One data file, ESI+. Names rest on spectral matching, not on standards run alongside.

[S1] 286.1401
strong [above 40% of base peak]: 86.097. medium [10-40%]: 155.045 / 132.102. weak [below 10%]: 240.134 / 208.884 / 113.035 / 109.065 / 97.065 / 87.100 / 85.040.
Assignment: C12H20N3O5+; most likely C12H19N3O5 as [M+H]+. No structure assigned. Class: Carboxylic acids and derivatives. Retention time: 92 s.
Structure candidates for C12H19N3O5 [M+H]+, most likely first: CC(C)CC(NC(=O)CCC1NC(=O)NC1=O)C(=O)O, p=0.26; none of these, p=0.74
Assigned peaks: m/z 85.040 C3H5N2O+; m/z 86.097 C5H12N+; m/z 113.035 C4H5N2O2+; m/z 132.102 C6H14NO2+; m/z 155.045 C6H7N2O3+

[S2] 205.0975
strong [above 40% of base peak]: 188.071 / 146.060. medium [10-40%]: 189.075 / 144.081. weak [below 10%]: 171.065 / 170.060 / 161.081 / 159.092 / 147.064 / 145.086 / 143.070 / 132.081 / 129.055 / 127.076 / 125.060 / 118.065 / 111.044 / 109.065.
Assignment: C11H12N2O2, [M+H]+: Tryptophan or an isomer (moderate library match). NC(Cc1c[nH]c2ccccc12)C(=O)O Could also be O=C(O)CNCc1c[nH]c2ccccc12. Class: Organoheterocyclic compounds > Indoles and derivatives. Retention time: 61 s.
Assigned peaks: m/z 118.065 C8H8N+; m/z 132.081 C9H10N+; m/z 144.081 C10H10N+; m/z 146.060 C9H8NO+; m/z 159.092 C10H11N2+; m/z 170.060 C11H8NO+; m/z 188.071 C11H10NO2+

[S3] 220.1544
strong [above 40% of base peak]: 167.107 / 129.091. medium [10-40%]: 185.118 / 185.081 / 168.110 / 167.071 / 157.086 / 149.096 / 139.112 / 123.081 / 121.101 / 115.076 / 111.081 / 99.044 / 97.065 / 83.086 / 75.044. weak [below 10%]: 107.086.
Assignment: C10H22NO4+; most likely C10H18O4 as [M+NH4]+. No structure assigned. Retention time: 95 s.
Assigned peaks: m/z 75.044 C3H7O2+; m/z 83.086 C6H11+; m/z 97.065 C6H9O+; m/z 99.044 C5H7O2+; m/z 107.086 C8H11+; m/z 111.081 C7H11O+; m/z 115.076 C6H11O2+; m/z 129.091 C7H13O2+; m/z 139.112 C9H15O+; m/z 149.096 C10H13O+; m/z 157.086 C8H13O3+; m/z 167.107 C10H15O2+; m/z 185.118 C10H17O3+

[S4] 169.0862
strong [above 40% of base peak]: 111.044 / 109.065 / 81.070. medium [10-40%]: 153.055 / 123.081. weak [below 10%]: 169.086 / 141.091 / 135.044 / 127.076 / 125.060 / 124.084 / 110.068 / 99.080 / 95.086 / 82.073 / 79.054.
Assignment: Composition C9H13O3+; not identified further. Retention time: 90 s.
Assigned peaks: m/z 79.054 C6H7+; m/z 81.070 C6H9+; m/z 109.065 C7H9O+; m/z 111.044 C6H7O2+; m/z 125.060 C7H9O2+; m/z 135.044 C8H7O2+; m/z 153.055 C8H9O3+; m/z 169.086 C9H13O3+ precursor

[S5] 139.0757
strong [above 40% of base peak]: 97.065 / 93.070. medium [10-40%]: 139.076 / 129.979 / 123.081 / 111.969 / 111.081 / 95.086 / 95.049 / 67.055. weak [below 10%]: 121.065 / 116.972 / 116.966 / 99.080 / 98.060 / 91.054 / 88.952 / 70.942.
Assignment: Composition C8H11O2+; not identified further. Retention time: 77 s.
Assigned peaks: m/z 67.055 C5H7+; m/z 91.054 C7H7+; m/z 93.070 C7H9+; m/z 95.049 C6H7O+; m/z 95.086 C7H11+; m/z 97.065 C6H9O+; m/z 111.081 C7H11O+; m/z 121.065 C8H9O+; m/z 139.076 C8H11O2+ precursor

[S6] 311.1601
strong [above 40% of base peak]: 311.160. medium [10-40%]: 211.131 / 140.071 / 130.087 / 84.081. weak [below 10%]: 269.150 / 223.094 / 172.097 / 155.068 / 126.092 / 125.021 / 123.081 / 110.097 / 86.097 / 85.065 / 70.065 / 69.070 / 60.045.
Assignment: C15H23N2O5+; most likely C15H22N2O5 as [M+H]+. No structure assigned. Class: Carboxylic acids and derivatives. Retention time: 63 s.
Structure candidates for C15H22N2O5 [M+H]+, most likely first: COc1cn(CCCCC(NC(C)=O)C(=O)O)c(C)cc1=O (in silico), p=0.07; CCc1c(O)c(=O)ccn1CCCCC(NC(C)=O)C(=O)O (in silico), p=0.03; none of these, p=0.90
Assigned peaks: m/z 60.045 C2H6NO+; m/z 69.070 C5H9+; m/z 70.065 C4H8N+; m/z 84.081 C5H10N+; m/z 85.065 C5H9O+; m/z 86.097 C5H12N+; m/z 110.097 C7H12N+; m/z 126.092 C7H12NO+; m/z 130.087 C6H12NO2+; m/z 140.071 C7H10NO2+; m/z 172.097 C8H14NO3+; m/z 269.150 C13H21N2O4+; m/z 311.160 C15H23N2O5+ precursor

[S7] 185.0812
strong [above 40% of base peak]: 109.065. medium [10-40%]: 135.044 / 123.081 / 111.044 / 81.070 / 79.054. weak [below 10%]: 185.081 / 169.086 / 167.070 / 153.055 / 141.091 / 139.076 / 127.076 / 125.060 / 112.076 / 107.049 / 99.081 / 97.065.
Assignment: Composition C9H13O4+; not identified further. Retention time: 67 s.
Assigned peaks: m/z 79.054 C6H7+; m/z 81.070 C6H9+; m/z 97.065 C6H9O+; m/z 107.049 C7H7O+; m/z 109.065 C7H9O+; m/z 111.044 C6H7O2+; m/z 125.060 C7H9O2+; m/z 127.076 C7H11O2+; m/z 135.044 C8H7O2+; m/z 141.091 C8H13O2+; m/z 153.055 C8H9O3+; m/z 185.081 C9H13O4+ precursor

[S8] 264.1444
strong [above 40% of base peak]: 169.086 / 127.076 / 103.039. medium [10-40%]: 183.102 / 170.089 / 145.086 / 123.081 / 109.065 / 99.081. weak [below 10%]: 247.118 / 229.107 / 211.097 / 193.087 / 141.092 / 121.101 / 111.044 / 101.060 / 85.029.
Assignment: Composition C11H22NO6+; not identified further. Retention time: 59 s.
Assigned peaks: m/z 85.029 C4H5O2+; m/z 99.081 C6H11O+; m/z 101.060 C5H9O2+; m/z 103.039 C4H7O3+; m/z 109.065 C7H9O+; m/z 111.044 C6H7O2+; m/z 127.076 C7H11O2+; m/z 141.092 C8H13O2+; m/z 145.086 C7H13O3+; m/z 169.086 C9H13O3+; m/z 183.102 C10H15O3+; m/z 193.087 C11H13O3+; m/z 211.097 C11H15O4+; m/z 229.107 C11H17O5+; m/z 247.118 C11H19O6+

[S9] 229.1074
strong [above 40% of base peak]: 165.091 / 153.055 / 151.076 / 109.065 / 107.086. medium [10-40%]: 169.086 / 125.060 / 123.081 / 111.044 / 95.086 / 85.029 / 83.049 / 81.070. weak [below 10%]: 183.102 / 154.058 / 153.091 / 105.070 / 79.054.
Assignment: C11H17O5+; most likely C11H16O5 as [M+H]+. No structure assigned. Retention time: 93 s.
Assigned peaks: m/z 79.054 C6H7+; m/z 81.070 C6H9+; m/z 83.049 C5H7O+; m/z 85.029 C4H5O2+; m/z 95.086 C7H11+; m/z 105.070 C8H9+; m/z 107.086 C8H11+; m/z 109.065 C7H9O+; m/z 111.044 C6H7O2+; m/z 125.060 C7H9O2+; m/z 151.076 C9H11O2+; m/z 153.055 C8H9O3+; m/z 153.091 C9H13O2+; m/z 165.091 C10H13O2+; m/z 169.086 C9H13O3+; m/z 183.102 C10H15O3+

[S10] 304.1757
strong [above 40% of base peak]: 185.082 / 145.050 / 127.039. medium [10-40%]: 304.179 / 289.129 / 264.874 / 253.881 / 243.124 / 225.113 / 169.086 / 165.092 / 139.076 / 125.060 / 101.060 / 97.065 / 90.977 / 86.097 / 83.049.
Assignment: C14H26NO6+; most likely C14H22O6 as [M+NH4]+. No structure assigned. Retention time: 80 s.
Assigned peaks: m/z 83.049 C5H7O+; m/z 97.065 C6H9O+; m/z 101.060 C5H9O2+; m/z 125.060 C7H9O2+; m/z 127.039 C6H7O3+; m/z 139.076 C8H11O2+; m/z 145.050 C6H9O4+; m/z 165.092 C10H13O2+; m/z 169.086 C9H13O3+; m/z 185.082 C9H13O4+; m/z 225.113 C12H17O4+; m/z 304.179 C14H26NO6+ precursor

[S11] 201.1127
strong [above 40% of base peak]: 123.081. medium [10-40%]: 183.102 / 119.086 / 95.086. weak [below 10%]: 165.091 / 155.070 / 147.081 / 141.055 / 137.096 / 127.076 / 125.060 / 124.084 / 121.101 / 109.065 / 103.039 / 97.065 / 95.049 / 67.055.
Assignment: Composition C10H17O4+; not identified further. Retention time: 58 s.
Assigned peaks: m/z 67.055 C5H7+; m/z 95.086 C7H11+; m/z 97.065 C6H9O+; m/z 103.039 C4H7O3+; m/z 119.086 C9H11+; m/z 127.076 C7H11O2+; m/z 155.070 C8H11O3+; m/z 165.091 C10H13O2+; m/z 183.102 C10H15O3+

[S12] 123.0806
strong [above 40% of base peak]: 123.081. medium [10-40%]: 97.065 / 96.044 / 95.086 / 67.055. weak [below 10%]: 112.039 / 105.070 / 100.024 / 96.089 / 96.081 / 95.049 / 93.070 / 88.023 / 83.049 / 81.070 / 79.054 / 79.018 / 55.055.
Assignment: Composition C8H11O+; not identified further. Retention time: 77 s.
Assigned peaks: m/z 55.055 C4H7+; m/z 67.055 C5H7+; m/z 79.018 C5H3O+; m/z 79.054 C6H7+; m/z 81.070 C6H9+; m/z 83.049 C5H7O+; m/z 93.070 C7H9+; m/z 95.049 C6H7O+; m/z 95.086 C7H11+; m/z 97.065 C6H9O+; m/z 105.070 C8H9+

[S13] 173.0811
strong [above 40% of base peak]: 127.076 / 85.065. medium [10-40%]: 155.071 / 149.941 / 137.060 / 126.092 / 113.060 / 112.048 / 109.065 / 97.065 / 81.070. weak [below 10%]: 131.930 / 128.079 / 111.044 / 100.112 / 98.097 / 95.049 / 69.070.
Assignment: Composition C8H13O4+; not identified further. Retention time: 96 s.
Assigned peaks: m/z 69.070 C5H9+; m/z 81.070 C6H9+; m/z 85.065 C5H9O+; m/z 95.049 C6H7O+; m/z 97.065 C6H9O+; m/z 109.065 C7H9O+; m/z 111.044 C6H7O2+; m/z 113.060 C6H9O2+; m/z 127.076 C7H11O2+; m/z 137.060 C8H9O2+; m/z 155.071 C8H11O3+

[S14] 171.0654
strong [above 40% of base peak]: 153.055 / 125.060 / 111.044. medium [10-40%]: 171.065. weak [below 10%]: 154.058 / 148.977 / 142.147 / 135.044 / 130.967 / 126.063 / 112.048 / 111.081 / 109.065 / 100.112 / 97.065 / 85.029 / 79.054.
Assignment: C8H11O4+; most likely C8H10O4 as [M+H]+. No structure assigned. Retention time: 83 s.
Assigned peaks: m/z 85.029 C4H5O2+; m/z 111.044 C6H7O2+; m/z 125.060 C7H9O2+; m/z 153.055 C8H9O3+; m/z 171.065 C8H11O4+ precursor

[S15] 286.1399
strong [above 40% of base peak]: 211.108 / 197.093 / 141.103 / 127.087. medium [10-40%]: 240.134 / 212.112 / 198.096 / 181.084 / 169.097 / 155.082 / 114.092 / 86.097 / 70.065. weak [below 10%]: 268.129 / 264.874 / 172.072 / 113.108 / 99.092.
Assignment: C12H20N3O5+; most likely C12H19N3O5 as [M+H]+. No structure assigned. Class: Carboxylic acids and derivatives. Retention time: 62 s.
Assigned peaks: m/z 70.065 C4H8N+; m/z 86.097 C5H12N+; m/z 99.092 C5H11N2+; m/z 113.108 C6H13N2+; m/z 114.092 C6H12NO+; m/z 127.087 C6H11N2O+; m/z 141.103 C7H13N2O+; m/z 155.082 C7H11N2O2+; m/z 169.097 C8H13N2O2+; m/z 172.072 C6H10N3O3+; m/z 181.084 C8H11N3O2+•; m/z 197.093 C9H13N2O3+; m/z 211.108 C10H15N2O3+; m/z 240.134 C11H18N3O3+; m/z 268.129 C12H18N3O4+

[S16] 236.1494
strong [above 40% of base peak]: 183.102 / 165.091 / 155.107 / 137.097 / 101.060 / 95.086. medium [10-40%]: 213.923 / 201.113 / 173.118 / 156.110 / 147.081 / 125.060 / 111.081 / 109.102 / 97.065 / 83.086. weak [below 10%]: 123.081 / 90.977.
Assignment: C10H22NO5+; most likely C10H18O5 as [M+NH4]+. No structure assigned. Retention time: 79 s.
Assigned peaks: m/z 83.086 C6H11+; m/z 95.086 C7H11+; m/z 97.065 C6H9O+; m/z 101.060 C5H9O2+; m/z 109.102 C8H13+; m/z 111.081 C7H11O+; m/z 125.060 C7H9O2+; m/z 147.081 C10H11O+; m/z 155.107 C9H15O2+; m/z 165.091 C10H13O2+; m/z 173.118 C9H17O3+; m/z 183.102 C10H15O3+; m/z 201.113 C10H17O4+

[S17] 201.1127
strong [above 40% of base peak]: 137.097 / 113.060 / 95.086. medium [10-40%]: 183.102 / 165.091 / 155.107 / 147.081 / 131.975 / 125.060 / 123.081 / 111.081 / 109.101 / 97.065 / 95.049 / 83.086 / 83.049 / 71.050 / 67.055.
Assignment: Composition C10H17O4+; not identified further. Retention time: 81 s.
Assigned peaks: m/z 67.055 C5H7+; m/z 71.050 C4H7O+; m/z 83.049 C5H7O+; m/z 83.086 C6H11+; m/z 95.049 C6H7O+; m/z 95.086 C7H11+; m/z 97.065 C6H9O+; m/z 109.101 C8H13+; m/z 111.081 C7H11O+; m/z 113.060 C6H9O2+; m/z 125.060 C7H9O2+; m/z 147.081 C10H11O+; m/z 155.107 C9H15O2+; m/z 165.091 C10H13O2+; m/z 183.102 C10H15O3+

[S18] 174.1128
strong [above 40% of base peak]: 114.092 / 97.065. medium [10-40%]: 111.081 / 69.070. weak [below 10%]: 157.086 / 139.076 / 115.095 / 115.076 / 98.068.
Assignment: Composition C8H16NO3+; not identified further. Retention time: 74 s.
Assigned peaks: m/z 69.070 C5H9+; m/z 97.065 C6H9O+; m/z 111.081 C7H11O+; m/z 114.092 C6H12NO+; m/z 139.076 C8H11O2+; m/z 157.086 C8H13O3+

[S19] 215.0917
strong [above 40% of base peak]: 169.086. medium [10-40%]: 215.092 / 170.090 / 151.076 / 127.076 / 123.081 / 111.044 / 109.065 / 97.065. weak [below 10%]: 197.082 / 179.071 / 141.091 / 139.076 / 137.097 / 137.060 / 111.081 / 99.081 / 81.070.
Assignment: C10H15O5+; most likely C10H14O5 as [M+H]+. No structure assigned. Retention time: 68 s.
Assigned peaks: m/z 81.070 C6H9+; m/z 97.065 C6H9O+; m/z 99.081 C6H11O+; m/z 109.065 C7H9O+; m/z 111.044 C6H7O2+; m/z 111.081 C7H11O+; m/z 127.076 C7H11O2+; m/z 137.060 C8H9O2+; m/z 139.076 C8H11O2+; m/z 151.076 C9H11O2+; m/z 169.086 C9H13O3+; m/z 179.071 C10H11O3+; m/z 197.082 C10H13O4+; m/z 215.092 C10H15O5+ precursor

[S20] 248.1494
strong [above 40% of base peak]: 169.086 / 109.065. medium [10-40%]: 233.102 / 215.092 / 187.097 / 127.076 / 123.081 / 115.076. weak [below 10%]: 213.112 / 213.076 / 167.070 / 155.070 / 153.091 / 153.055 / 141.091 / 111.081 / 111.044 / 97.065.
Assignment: C11H22NO5+; most likely C11H18O5 as [M+NH4]+. No structure assigned. Retention time: 65 s.
Assigned peaks: m/z 97.065 C6H9O+; m/z 109.065 C7H9O+; m/z 111.044 C6H7O2+; m/z 111.081 C7H11O+; m/z 115.076 C6H11O2+; m/z 127.076 C7H11O2+; m/z 141.091 C8H13O2+; m/z 153.055 C8H9O3+; m/z 153.091 C9H13O2+; m/z 155.070 C8H11O3+; m/z 167.070 C9H11O3+; m/z 169.086 C9H13O3+; m/z 187.097 C9H15O4+; m/z 213.112 C11H17O4+

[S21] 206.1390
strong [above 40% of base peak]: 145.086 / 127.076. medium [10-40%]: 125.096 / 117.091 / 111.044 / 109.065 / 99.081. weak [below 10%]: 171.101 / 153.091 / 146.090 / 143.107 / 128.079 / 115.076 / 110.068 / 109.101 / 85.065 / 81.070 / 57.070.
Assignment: C9H20NO4+; most likely C9H16O4 as [M+NH4]+. No structure assigned. Retention time: 86 s.
Assigned peaks: m/z 57.070 C4H9+; m/z 81.070 C6H9+; m/z 85.065 C5H9O+; m/z 99.081 C6H11O+; m/z 109.065 C7H9O+; m/z 109.101 C8H13+; m/z 111.044 C6H7O2+; m/z 115.076 C6H11O2+; m/z 117.091 C6H13O2+; m/z 125.096 C8H13O+; m/z 127.076 C7H11O2+; m/z 143.107 C8H15O2+; m/z 145.086 C7H13O3+; m/z 153.091 C9H13O2+; m/z 171.101 C9H15O3+

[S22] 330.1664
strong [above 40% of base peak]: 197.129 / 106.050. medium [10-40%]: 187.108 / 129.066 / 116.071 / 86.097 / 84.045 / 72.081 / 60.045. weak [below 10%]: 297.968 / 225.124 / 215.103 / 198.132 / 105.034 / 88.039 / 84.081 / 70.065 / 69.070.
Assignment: Composition C14H24N3O6+; not identified further. Retention time: 74 s.
Assigned peaks: m/z 60.045 C2H6NO+; m/z 70.065 C4H8N+; m/z 72.081 C4H10N+; m/z 84.045 C4H6NO+; m/z 84.081 C5H10N+; m/z 86.097 C5H12N+; m/z 88.039 C3H6NO2+; m/z 105.034 C7H5O+; m/z 106.050 C3H8NO3+; m/z 116.071 C5H10NO2+; m/z 129.066 C5H9N2O2+; m/z 187.108 C8H15N2O3+; m/z 197.129 C10H17N2O2+; m/z 225.124 C11H17N2O3+

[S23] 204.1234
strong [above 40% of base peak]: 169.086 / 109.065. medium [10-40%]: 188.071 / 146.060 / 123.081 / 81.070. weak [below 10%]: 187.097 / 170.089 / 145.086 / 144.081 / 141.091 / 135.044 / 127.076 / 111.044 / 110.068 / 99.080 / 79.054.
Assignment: C9H18NO4+; most likely C9H14O4 as [M+NH4]+. No structure assigned. Retention time: 66 s.
Assigned peaks: m/z 81.070 C6H9+; m/z 109.065 C7H9O+; m/z 111.044 C6H7O2+; m/z 127.076 C7H11O2+; m/z 141.091 C8H13O2+; m/z 169.086 C9H13O3+

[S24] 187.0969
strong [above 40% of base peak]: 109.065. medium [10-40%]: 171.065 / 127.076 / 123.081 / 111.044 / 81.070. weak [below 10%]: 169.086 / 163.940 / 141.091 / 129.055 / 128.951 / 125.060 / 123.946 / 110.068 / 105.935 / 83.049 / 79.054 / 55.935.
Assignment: Composition C9H15O4+; not identified further. Retention time: 78 s.
Assigned peaks: m/z 79.054 C6H7+; m/z 81.070 C6H9+; m/z 83.049 C5H7O+; m/z 109.065 C7H9O+; m/z 111.044 C6H7O2+; m/z 125.060 C7H9O2+; m/z 127.076 C7H11O2+; m/z 129.055 C6H9O3+; m/z 141.091 C8H13O2+; m/z 169.086 C9H13O3+; m/z 171.065 C8H11O4+

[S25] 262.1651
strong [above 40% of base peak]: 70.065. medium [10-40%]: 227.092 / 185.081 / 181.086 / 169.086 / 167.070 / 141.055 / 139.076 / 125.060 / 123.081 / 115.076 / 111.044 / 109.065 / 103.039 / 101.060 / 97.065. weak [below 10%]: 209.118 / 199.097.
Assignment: Composition C12H24NO5+; not identified further. Retention time: 81 s.
Assigned peaks: m/z 97.065 C6H9O+; m/z 101.060 C5H9O2+; m/z 103.039 C4H7O3+; m/z 109.065 C7H9O+; m/z 111.044 C6H7O2+; m/z 115.076 C6H11O2+; m/z 125.060 C7H9O2+; m/z 139.076 C8H11O2+; m/z 141.055 C7H9O3+; m/z 167.070 C9H11O3+; m/z 169.086 C9H13O3+; m/z 181.086 C10H13O3+; m/z 185.081 C9H13O4+; m/z 199.097 C10H15O4+; m/z 209.118 C12H17O3+

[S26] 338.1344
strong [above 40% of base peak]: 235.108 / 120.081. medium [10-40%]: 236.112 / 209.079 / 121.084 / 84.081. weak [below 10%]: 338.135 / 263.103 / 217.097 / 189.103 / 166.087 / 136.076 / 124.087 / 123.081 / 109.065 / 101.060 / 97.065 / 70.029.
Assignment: C15H20N3O6+; most likely C15H19N3O6 as [M+H]+. No structure assigned. Retention time: 71 s.
Structure candidates for C15H19N3O6 [M+H]+, most likely first: Asp-Phe-Gly, NC(CC(=O)O)C(=O)NC(Cc1ccccc1)C(=O)NCC(=O)O, p=0.47; NC(CC(=O)NC(Cc1ccccc1)C(=O)NCC(=O)O)C(=O)O (in silico), p=0.03; none of these, p=0.50
Assigned peaks: m/z 70.029 C3H4NO+; m/z 84.081 C5H10N+; m/z 97.065 C6H9O+; m/z 101.060 C5H9O2+; m/z 109.065 C7H9O+; m/z 120.081 C8H10N+; m/z 124.087 C6H10N3+; m/z 136.076 C8H10NO+; m/z 166.087 C9H12NO2+; m/z 189.103 C11H13N2O+; m/z 209.079 C9H11N3O3+•; m/z 217.097 C12H13N2O2+; m/z 235.108 C12H15N2O3+; m/z 263.103 C13H15N2O4+; m/z 338.135 C15H20N3O6+ precursor

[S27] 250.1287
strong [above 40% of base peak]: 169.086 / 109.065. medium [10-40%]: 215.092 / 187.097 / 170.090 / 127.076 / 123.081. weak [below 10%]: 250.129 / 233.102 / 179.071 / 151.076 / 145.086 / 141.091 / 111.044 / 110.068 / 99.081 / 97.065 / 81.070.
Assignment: Composition C10H20NO6+; not identified further. Retention time: 86 s.
Assigned peaks: m/z 81.070 C6H9+; m/z 97.065 C6H9O+; m/z 109.065 C7H9O+; m/z 127.076 C7H11O2+; m/z 141.091 C8H13O2+; m/z 145.086 C7H13O3+; m/z 151.076 C9H11O2+; m/z 169.086 C9H13O3+; m/z 187.097 C9H15O4+; m/z 215.092 C10H15O5+; m/z 233.102 C10H17O6+; m/z 250.129 C10H20NO6+ precursor

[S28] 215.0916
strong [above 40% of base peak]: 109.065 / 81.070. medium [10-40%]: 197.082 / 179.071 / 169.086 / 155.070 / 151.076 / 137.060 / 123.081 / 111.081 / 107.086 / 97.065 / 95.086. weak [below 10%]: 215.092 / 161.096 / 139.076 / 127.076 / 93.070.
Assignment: Composition C10H15O5+; not identified further. Retention time: 89 s.
Assigned peaks: m/z 81.070 C6H9+; m/z 93.070 C7H9+; m/z 95.086 C7H11+; m/z 97.065 C6H9O+; m/z 107.086 C8H11+; m/z 109.065 C7H9O+; m/z 111.081 C7H11O+; m/z 127.076 C7H11O2+; m/z 137.060 C8H9O2+; m/z 139.076 C8H11O2+; m/z 151.076 C9H11O2+; m/z 155.070 C8H11O3+; m/z 169.086 C9H13O3+; m/z 179.071 C10H11O3+; m/z 197.082 C10H13O4+; m/z 215.092 C10H15O5+ precursor

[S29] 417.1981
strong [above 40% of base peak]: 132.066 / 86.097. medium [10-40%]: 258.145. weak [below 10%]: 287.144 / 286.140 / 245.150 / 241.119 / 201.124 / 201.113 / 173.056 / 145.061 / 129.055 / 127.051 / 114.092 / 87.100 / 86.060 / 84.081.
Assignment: C17H29N4O8+; most likely C17H28N4O8 as [M+H]+. No structure assigned. Class: Carboxylic acids and derivatives. Retention time: 64 s.
Structure candidates for C17H28N4O8 [M+H]+, most likely first: CCC(C)C(NC(=O)C(CC(=O)O)NC(=O)CN)C(=O)N1CC(O)CC1C(=O)O (in silico), p=0.15; CC(C)CC(NC(=O)C(CC(=O)O)NC(=O)CN)C(=O)N1CC(O)CC1C(=O)O (in silico), p=0.04; none of these, p=0.81
Assigned peaks: m/z 86.060 C4H8NO+; m/z 86.097 C5H12N+; m/z 132.066 C5H10NO3+; m/z 145.061 C5H9N2O3+; m/z 173.056 C6H9N2O4+; m/z 241.119 C11H17N2O4+; m/z 258.145 C11H20N3O4+; m/z 286.140 C12H20N3O5+

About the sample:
Organism or sample type: Mus musculus
Mass spectrometer: Q Exactive
Study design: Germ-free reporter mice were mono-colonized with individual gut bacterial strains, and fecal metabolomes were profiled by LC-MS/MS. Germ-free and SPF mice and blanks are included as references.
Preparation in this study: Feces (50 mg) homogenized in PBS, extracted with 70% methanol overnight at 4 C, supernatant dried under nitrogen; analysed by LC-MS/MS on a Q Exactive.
Sample metadata: material: feces; treatment: mono-colonized with Bacteroides uniformis
Study: Mono-Colonized GF Reporter Mice
MassIVE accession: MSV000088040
